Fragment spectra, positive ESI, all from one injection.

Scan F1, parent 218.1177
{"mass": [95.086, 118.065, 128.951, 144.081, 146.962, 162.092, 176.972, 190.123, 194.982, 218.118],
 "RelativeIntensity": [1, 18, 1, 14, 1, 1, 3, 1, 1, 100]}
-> Ion C13H16NO2+, likely [M+H]+ of C13H15NO2; structure open. (p = 0.76). Retention time: 3.8 min.
Peak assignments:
- 218.118: C13H16NO2+ precursor
- 162.092: C10H12NO+ loss of C3H4O
- 144.081: C10H10N+ loss of C3H6O2
- 118.065: C8H8N+

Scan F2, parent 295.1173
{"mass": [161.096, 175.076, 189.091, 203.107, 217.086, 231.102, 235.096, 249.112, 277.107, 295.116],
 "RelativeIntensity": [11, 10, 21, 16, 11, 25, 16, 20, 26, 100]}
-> Ion C15H19O6+, likely [M+H]+ of C15H18O6; structure open. (p = 0.91). Retention time: 4.0 min.
Ranked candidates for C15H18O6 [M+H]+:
- Merrilactone A, CC12OC3C4(C)C(=O)OCC4(C)C4(CC1O)OC(=O)CC324 0.10
- none of these 0.90
Peak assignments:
- 295.116: C15H19O6+ precursor
- 277.107: C15H17O5+ loss of H2O
- 249.112: C14H17O4+ loss of CH2O2
- 235.096: C13H15O4+ loss of C2H4O2
- 231.102: C14H15O3+ loss of CH2O2 + H2O
- 217.086: C13H13O3+ loss of C2H6O3
- 203.107: C13H15O2+ loss of C2H4O4
- 189.091: C12H13O2+
- 175.076: C11H11O2+
- 161.096: C11H13O+

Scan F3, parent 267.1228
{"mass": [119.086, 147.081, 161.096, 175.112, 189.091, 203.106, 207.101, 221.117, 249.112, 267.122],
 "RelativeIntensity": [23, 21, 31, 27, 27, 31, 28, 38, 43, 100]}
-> The ion is C14H19O5+. (p = 0.99). Retention time: 4.2 min.
Peak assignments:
- 267.122: C14H19O5+ precursor
- 249.112: C14H17O4+ loss of H2O
- 221.117: C13H17O3+ loss of CH2O2
- 207.101: C12H15O3+ loss of C2H4O2
- 203.106: C13H15O2+ loss of CH2O2 + H2O
- 189.091: C12H13O2+ loss of C2H6O3
- 175.112: C12H15O+ loss of C2H4O4
- 161.096: C11H13O+
- 147.081: C10H11O+
- 119.086: C9H11+

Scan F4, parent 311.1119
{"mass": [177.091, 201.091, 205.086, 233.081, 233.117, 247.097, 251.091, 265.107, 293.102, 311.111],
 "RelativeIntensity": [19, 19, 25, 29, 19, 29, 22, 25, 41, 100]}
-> Ion C15H19O7+, likely [M+H]+ of C15H18O7; structure open. (p = 0.75). Retention time: 4.3 min.
Peak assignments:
- 311.111: C15H19O7+ precursor
- 293.102: C15H17O6+ loss of H2O
- 265.107: C14H17O5+ loss of CH2O2
- 251.091: C13H15O5+ loss of C2H4O2
- 247.097: C14H15O4+ loss of CH2O2 + H2O
- 233.117: C14H17O3+ loss of CH2O4
- 233.081: C13H13O4+ loss of C2H6O3
- 205.086: C12H13O3+
- 201.091: C13H13O2+
- 177.091: C11H13O2+

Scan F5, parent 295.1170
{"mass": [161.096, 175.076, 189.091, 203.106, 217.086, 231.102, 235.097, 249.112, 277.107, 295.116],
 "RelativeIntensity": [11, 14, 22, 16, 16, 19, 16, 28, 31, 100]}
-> Ion C15H19O6+, likely [M+H]+ of C15H18O6; structure open. (p = 0.89). Retention time: 4.4 min.
Ranked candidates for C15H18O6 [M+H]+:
- Merrilactone A, CC12OC3C4(C)C(=O)OCC4(C)C4(CC1O)OC(=O)CC324 0.10
- none of these 0.90
Peak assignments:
- 295.116: C15H19O6+ precursor
- 277.107: C15H17O5+ loss of H2O
- 249.112: C14H17O4+ loss of CH2O2
- 235.097: C13H15O4+ loss of C2H4O2
- 231.102: C14H15O3+ loss of CH2O2 + H2O
- 217.086: C13H13O3+ loss of C2H6O3
- 203.106: C13H15O2+ loss of C2H4O4
- 189.091: C12H13O2+
- 175.076: C11H11O2+
- 161.096: C11H13O+

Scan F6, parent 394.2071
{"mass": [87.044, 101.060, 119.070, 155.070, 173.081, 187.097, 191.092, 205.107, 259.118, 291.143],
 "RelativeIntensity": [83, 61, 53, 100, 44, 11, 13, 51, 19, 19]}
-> Ion C17H32NO9+, likely [M+NH4]+ of C17H28O9; structure open. (p = 1.00). Retention time: 7.5 min.
Peak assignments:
- 259.118: C12H19O6+
- 205.107: C9H17O5+
- 191.092: C8H15O5+
- 187.097: C9H15O4+
- 173.081: C8H13O4+
- 155.070: C8H11O3+
- 119.070: C5H11O3+
- 101.060: C5H9O2+
- 87.044: C4H7O2+

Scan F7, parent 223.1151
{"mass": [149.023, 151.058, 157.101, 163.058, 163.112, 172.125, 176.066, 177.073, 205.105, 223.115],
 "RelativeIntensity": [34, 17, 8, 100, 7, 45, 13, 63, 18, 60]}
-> The ion is C13H19OS+. Likely class: Thiophenols. (p = 1.00). Retention time: 8.0 min.
Peak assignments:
- 223.115: C13H19OS+ precursor
- 205.105: C13H17S+ loss of H2O
- 177.073: C11H13S+ loss of C2H6O
- 176.066: C11H12S+•
- 172.125: C13H16+•
- 163.112: C11H15O+ loss of C2H4S
- 163.058: C10H11S+ loss of C3H8O
- 157.101: C12H13+ loss of CH6OS
- 151.058: C9H11S+ loss of C4H8O

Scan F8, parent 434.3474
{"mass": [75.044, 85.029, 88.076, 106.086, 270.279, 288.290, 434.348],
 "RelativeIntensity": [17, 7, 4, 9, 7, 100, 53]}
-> The ion is C23H48NO6+. (p = 0.96). Retention time: 8.5 min.
Peak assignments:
- 434.348: C23H48NO6+ precursor
- 288.290: C17H38NO2+
- 270.279: C17H36NO+
- 106.086: C4H12NO2+
- 88.076: C4H10NO+
- 85.029: C4H5O2+
- 75.044: C3H7O2+

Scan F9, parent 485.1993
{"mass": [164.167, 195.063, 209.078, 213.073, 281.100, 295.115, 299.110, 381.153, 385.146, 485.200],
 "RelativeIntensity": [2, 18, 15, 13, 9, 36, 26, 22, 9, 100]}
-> Ion C21H34NaO11+, likely [M+Na]+ of C21H34O11; structure open. (p = 1.00). Retention time: 8.5 min.
Ranked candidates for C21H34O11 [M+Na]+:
- COC(=O)CC(C)OC(=O)CC(C)OC(=O)CC(C)OC(=O)CC(C)OC(=O)CC(C)O (in silico) 0.23
- none of these 0.77
Peak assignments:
- 485.200: C21H34NaO11+ precursor
- 385.146: C16H26NaO9+
- 381.153: C17H26NaO8+
- 299.110: C12H20NaO7+
- 295.115: C13H20NaO6+
- 281.100: C12H18NaO6+
- 213.073: C8H14NaO5+
- 209.078: C9H14NaO4+
- 195.063: C8H12NaO4+

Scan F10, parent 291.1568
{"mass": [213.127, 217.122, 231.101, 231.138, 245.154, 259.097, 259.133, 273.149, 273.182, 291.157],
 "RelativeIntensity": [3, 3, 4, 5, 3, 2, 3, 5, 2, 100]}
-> The ion is C15H24NaO4+. Another ion of the same compound would help confirm this. (p = 0.96). Retention time: 8.6 min.
Peak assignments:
- 291.157: C15H24NaO4+ precursor
- 231.138: C15H19O2+ loss of H5NaO2
- 217.122: C14H17O2+ loss of CH7NaO2
- 213.127: C15H17O+ loss of H7NaO3

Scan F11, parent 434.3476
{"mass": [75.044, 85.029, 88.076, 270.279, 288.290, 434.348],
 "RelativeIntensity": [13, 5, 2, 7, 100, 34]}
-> The ion is C23H48NO6+. (p = 0.96). Retention time: 8.9 min.
Peak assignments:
- 434.348: C23H48NO6+ precursor
- 288.290: C17H38NO2+
- 270.279: C17H36NO+
- 85.029: C4H5O2+
- 75.044: C3H7O2+

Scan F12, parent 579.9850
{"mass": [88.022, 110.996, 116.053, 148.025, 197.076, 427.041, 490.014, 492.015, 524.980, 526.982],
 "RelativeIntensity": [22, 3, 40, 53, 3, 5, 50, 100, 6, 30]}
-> Unknown. Retention time: 9.0 min.

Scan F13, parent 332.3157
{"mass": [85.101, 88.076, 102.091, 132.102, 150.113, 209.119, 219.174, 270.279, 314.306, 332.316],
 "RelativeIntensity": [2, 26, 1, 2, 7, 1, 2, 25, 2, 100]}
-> The ion is C19H42NO3+. Likely class: Organonitrogen compounds. (p = 0.98). Retention time: 9.2 min.
Peak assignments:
- 332.316: C19H42NO3+ precursor
- 314.306: C19H40NO2+ loss of H2O
- 270.279: C17H36NO+ loss of C2H6O2
- 150.113: C6H16NO3+
- 132.102: C6H14NO2+
- 102.091: C5H12NO+
- 88.076: C4H10NO+
- 85.101: C6H13+

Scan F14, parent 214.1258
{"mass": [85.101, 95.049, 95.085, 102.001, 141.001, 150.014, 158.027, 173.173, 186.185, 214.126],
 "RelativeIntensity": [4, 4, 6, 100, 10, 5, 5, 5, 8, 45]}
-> Best structure, with high confidence: Octhilinone, CCCCCCCCn1sccc1=O (C11H19NOS, [M+H]+). (p = 0.91). Retention time: 9.5 min.
Ranked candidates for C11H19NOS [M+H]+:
- Octhilinone, CCCCCCCCn1sccc1=O 0.91
- none of these 0.09
Peak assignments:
- 214.126: C11H20NOS+ precursor
- 102.001: C3H4NOS+
- 95.085: C7H11+
- 95.049: C6H7O+

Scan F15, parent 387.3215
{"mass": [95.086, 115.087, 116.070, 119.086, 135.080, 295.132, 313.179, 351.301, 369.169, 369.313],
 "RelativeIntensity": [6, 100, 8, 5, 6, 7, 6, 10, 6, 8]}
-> Ion C21H43N2O4+, likely [M+H]+ of C21H42N2O4; structure open. (p = 0.98). Retention time: 9.5 min.
Ranked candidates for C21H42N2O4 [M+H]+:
- CCCCCCCCCCCCCC(O)CC(=O)NCCCC(N)C(=O)O (in silico) 0.07
- none of these 0.93
Peak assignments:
- 351.301: C21H39N2O2+ loss of 2 H2O
- 135.080: C9H11O+
- 119.086: C9H11+
- 116.070: C5H10NO2+
- 115.087: C5H11N2O+
- 95.086: C7H11+

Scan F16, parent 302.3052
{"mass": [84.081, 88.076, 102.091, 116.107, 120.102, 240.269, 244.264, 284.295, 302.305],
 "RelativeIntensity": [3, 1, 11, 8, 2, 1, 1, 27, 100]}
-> The ion is C18H40NO2+. Likely class: Organonitrogen compounds. (p = 0.99). Retention time: 9.6 min.
Ranked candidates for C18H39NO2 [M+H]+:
- CCCCCCCCCCCCCN(CCO)CC(C)O (in silico) 0.08
- N-ethyl-N-(3-hydroxypropyl)tridecan-1-amine oxide, CCCCCCCCCCCCC[N+]([O-])(CC)CCCO 0.07
- 1-[dodecyl(2-hydroxypropyl)amino]propan-2-ol, CCCCCCCCCCCCN(CC(C)O)CC(C)O 0.03
- none of these 0.82
Peak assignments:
- 302.305: C18H40NO2+ precursor
- 284.295: C18H38NO+ loss of H2O
- 244.264: C15H34NO+ loss of C3H6O
- 120.102: C5H14NO2+
- 116.107: C6H14NO+
- 102.091: C5H12NO+
- 84.081: C5H10N+

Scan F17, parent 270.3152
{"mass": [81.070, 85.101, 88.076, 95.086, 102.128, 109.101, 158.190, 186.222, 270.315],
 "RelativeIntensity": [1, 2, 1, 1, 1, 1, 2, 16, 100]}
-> The ion is C18H40N+. Likely class: Organonitrogen compounds. (p = 1.00). Retention time: 9.7 min.
Peak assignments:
- 270.315: C18H40N+ precursor
- 186.222: C12H28N+ loss of C6H12
- 158.190: C10H24N+
- 102.128: C6H16N+
- 85.101: C6H13+

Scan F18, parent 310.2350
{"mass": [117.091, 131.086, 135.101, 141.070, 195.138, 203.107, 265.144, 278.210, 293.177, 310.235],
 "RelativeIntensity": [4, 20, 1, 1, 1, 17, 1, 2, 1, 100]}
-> Ion C16H33NNaO3+, likely [M+Na]+ of C16H33NO3; structure open. Another ion of the same compound would help confirm this. (p = 0.93). Retention time: 9.8 min.
Peak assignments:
- 310.235: C16H33NNaO3+ precursor
- 135.101: C6H15O3+
- 131.086: C10H11+
- 117.091: C6H13O2+

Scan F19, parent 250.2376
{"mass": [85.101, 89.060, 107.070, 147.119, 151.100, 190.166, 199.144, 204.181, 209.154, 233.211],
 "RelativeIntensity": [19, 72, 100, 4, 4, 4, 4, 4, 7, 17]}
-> Ion C13H32NO3+, likely [M+NH4]+ of C13H28O3; structure open. Likely class: Organooxygen compounds. (p = 0.95). Retention time: 10.1 min.
Ranked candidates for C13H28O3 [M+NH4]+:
- 2-(2-nonoxyethoxy)ethanol, CCCCCCCCCOCCOCCO 0.31
- none of these 0.69
Peak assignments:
- 233.211: C13H29O3+ loss of NH3
- 107.070: C4H11O3+
- 85.101: C6H13+

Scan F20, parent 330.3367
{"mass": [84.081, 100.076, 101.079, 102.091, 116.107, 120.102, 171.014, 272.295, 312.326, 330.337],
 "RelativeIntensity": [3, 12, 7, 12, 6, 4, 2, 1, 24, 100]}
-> The ion is C20H44NO2+. (p = 0.98). Retention time: 10.1 min.
Peak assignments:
- 330.337: C20H44NO2+ precursor
- 312.326: C20H42NO+ loss of H2O
- 272.295: C17H38NO+ loss of C3H6O

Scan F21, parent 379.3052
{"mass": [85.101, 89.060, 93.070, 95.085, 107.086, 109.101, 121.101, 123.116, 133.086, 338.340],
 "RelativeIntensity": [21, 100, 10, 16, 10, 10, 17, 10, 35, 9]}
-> The ion is C20H43O6+. Likely class: Organooxygen compounds. (p = 1.00). Retention time: 10.4 min.
Peak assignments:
- 133.086: C6H13O3+
- 123.116: C9H15+
- 121.101: C9H13+
- 109.101: C8H13+
- 107.086: C8H11+
- 95.085: C7H11+
- 93.070: C7H9+
- 89.060: C4H9O2+
- 85.101: C6H13+

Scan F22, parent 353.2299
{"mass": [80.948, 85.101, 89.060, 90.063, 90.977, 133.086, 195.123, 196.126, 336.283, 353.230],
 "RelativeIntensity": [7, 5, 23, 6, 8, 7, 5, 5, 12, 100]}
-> The ion is C18H34NaO5+. Another ion of the same compound would help confirm this. (p = 0.90). Retention time: 10.4 min.
Peak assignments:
- 353.230: C18H34NaO5+ precursor
- 195.123: C8H19O5+
- 85.101: C6H13+

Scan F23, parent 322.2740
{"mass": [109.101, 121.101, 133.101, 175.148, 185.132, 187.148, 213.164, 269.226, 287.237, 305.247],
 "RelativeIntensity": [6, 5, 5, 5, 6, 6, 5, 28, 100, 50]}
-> Ion C20H36NO2+, likely [M+NH4]+ of C20H32O2; structure open. (p = 0.92). Retention time: 10.8 min.
Peak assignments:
- 305.247: C20H33O2+ loss of NH3
- 287.237: C20H31O+ loss of H2O + NH3
- 269.226: C20H29+ loss of 2 H2O + NH3
- 175.148: C13H19+
- 133.101: C10H13+
- 121.101: C9H13+
- 109.101: C8H13+

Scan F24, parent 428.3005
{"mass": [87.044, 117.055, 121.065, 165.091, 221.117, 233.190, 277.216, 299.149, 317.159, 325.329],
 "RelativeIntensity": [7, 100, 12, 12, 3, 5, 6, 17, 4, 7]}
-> Ion C23H42NO6+, likely [M+NH4]+ of C23H38O6; structure open. Likely class: Benzene and substituted derivatives. (p = 0.99). Retention time: 10.8 min.
Ranked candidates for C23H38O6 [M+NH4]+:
- COC(=O)COCCOCCOCCOc1ccc(C(C)(C)CC(C)(C)C)cc1 (in silico) 0.20
- CCCCCCCCc1ccc(OCCOCCOCCOCC(=O)OC)cc1 0.04
- none of these 0.76
Peak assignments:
- 299.149: C15H23O6+
- 277.216: C18H29O2+
- 233.190: C16H25O+
- 165.091: C10H13O2+
- 121.065: C8H9O+
- 117.055: C5H9O3+
- 87.044: C4H7O2+

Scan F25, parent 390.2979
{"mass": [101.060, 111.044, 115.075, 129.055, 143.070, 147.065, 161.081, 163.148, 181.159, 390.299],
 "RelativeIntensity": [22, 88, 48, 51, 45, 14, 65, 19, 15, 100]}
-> The ion is C22H41NNaO3+. Another ion of the same compound would help confirm this. (p = 0.93). Retention time: 10.8 min.
Peak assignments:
- 390.299: C22H41NNaO3+ precursor
- 181.159: C12H21O+
- 163.148: C12H19+
- 143.070: C7H11O3+
- 129.055: C6H9O3+
- 115.075: C6H11O2+
- 111.044: C6H7O2+
- 101.060: C5H9O2+

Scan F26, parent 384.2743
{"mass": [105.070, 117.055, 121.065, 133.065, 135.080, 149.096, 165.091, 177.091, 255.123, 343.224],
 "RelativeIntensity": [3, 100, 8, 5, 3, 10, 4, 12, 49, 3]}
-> Ion C21H38NO5+, likely [M+NH4]+ of C21H34O5; structure open. Likely class: Benzene and substituted derivatives. (p = 0.99). Retention time: 10.8 min.
Ranked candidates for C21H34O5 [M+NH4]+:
- COC(=O)COCCOCCOc1ccc(C(C)(C)CC(C)(C)C)cc1 (in silico) 0.17
- none of these 0.83
Peak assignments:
- 255.123: C13H19O5+
- 177.091: C11H13O2+
- 149.096: C10H13O+
- 133.065: C9H9O+
- 121.065: C8H9O+
- 117.055: C5H9O3+

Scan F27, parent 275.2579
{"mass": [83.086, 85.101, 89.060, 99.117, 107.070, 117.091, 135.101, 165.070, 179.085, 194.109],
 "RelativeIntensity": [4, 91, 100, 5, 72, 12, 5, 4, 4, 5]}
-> Ion C16H35O3+, likely [M+H]+ of C16H34O3; structure open. Likely class: Organooxygen compounds. (p = 0.97). Retention time: 11.0 min.
Ranked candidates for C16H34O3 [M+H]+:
- 2-(2-dodecoxyethoxy)ethanol, CCCCCCCCCCCCOCCOCCO 0.54
- none of these 0.46
Peak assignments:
- 135.101: C6H15O3+
- 117.091: C6H13O2+
- 107.070: C4H11O3+
- 99.117: C7H15+
- 85.101: C6H13+

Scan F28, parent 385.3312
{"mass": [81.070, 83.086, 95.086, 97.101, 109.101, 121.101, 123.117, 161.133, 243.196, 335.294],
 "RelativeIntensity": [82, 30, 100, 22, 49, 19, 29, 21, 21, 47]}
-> The ion is C23H45O4+. (p = 0.99). Retention time: 11.3 min.
Peak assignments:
- 335.294: C22H39O2+ loss of CH6O2
- 243.196: C14H27O3+
- 161.133: C12H17+
- 123.117: C9H15+
- 121.101: C9H13+
- 109.101: C8H13+
- 97.101: C7H13+
- 95.086: C7H11+
- 83.086: C6H11+
- 81.070: C6H9+

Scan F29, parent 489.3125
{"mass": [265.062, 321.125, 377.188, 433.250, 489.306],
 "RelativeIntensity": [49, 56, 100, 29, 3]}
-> Ion C29H46O4P+, likely [M+H]+ of C29H45O4P; structure open. Likely class: Organic phosphoric acids and derivatives. (p = 0.95). Retention time: 12.0 min.
Ranked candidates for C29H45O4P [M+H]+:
- bis(2,4-ditert-butylphenyl) methyl phosphate, COP(=O)(Oc1ccc(C(C)(C)C)cc1C(C)(C)C)Oc1ccc(C(C)(C)C)cc1C(C)(C)C 0.30
- Cc1cc(C(C)(C)C)c(OP(=O)(O)Oc2ccc(C(C)(C)C)cc2C(C)(C)C)c(C(C)(C)C)c1 (in silico) 0.08
- none of these 0.62
Peak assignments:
- 433.250: C25H38O4P+ loss of C4H8
- 377.188: C21H30O4P+
- 321.125: C17H22O4P+
- 265.062: C13H14O4P+

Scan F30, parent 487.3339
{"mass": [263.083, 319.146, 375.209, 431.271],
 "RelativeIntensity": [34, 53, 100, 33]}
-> Ion C30H48O3P+, likely [M+H]+ of C30H47O3P; structure open. (p = 0.98). Retention time: 12.2 min.
Ranked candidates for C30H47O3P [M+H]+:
- CCP(=O)(Oc1ccc(C(C)(C)C)cc1C(C)(C)C)Oc1ccc(C(C)(C)C)cc1C(C)(C)C (in silico) 0.08
- bis(2,4-ditert-butyl-6-methylphenyl) hydrogen phosphite, Cc1cc(C(C)(C)C)cc(C(C)(C)C)c1OP(O)Oc1c(C)cc(C(C)(C)C)cc1C(C)(C)C 0.06
- bis(2,4-ditert-butylphenyl) ethyl phosphite, CCOP(Oc1ccc(C(C)(C)C)cc1C(C)(C)C)Oc1ccc(C(C)(C)C)cc1C(C)(C)C 0.04
- bis(2,6-ditert-butyl-4-methylphenyl) hydrogen phosphite, Cc1cc(C(C)(C)C)c(OP(O)Oc2c(C(C)(C)C)cc(C)cc2C(C)(C)C)c(C(C)(C)C)c1 0.04
- none of these 0.78
Peak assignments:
- 431.271: C26H40O3P+ loss of C4H8
- 375.209: C22H32O3P+
- 319.146: C18H24O3P+
- 263.083: C14H16O3P+

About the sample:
Source given for the study: environmental samples
Acquired on: Q Exactive
Study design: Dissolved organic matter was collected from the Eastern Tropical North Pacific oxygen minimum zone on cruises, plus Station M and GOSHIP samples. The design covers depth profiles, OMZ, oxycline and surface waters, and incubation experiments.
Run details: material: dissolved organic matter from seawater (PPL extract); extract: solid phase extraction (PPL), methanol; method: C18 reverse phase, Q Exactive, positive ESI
Data set: Lab ETNP 2017 and 2018
MassIVE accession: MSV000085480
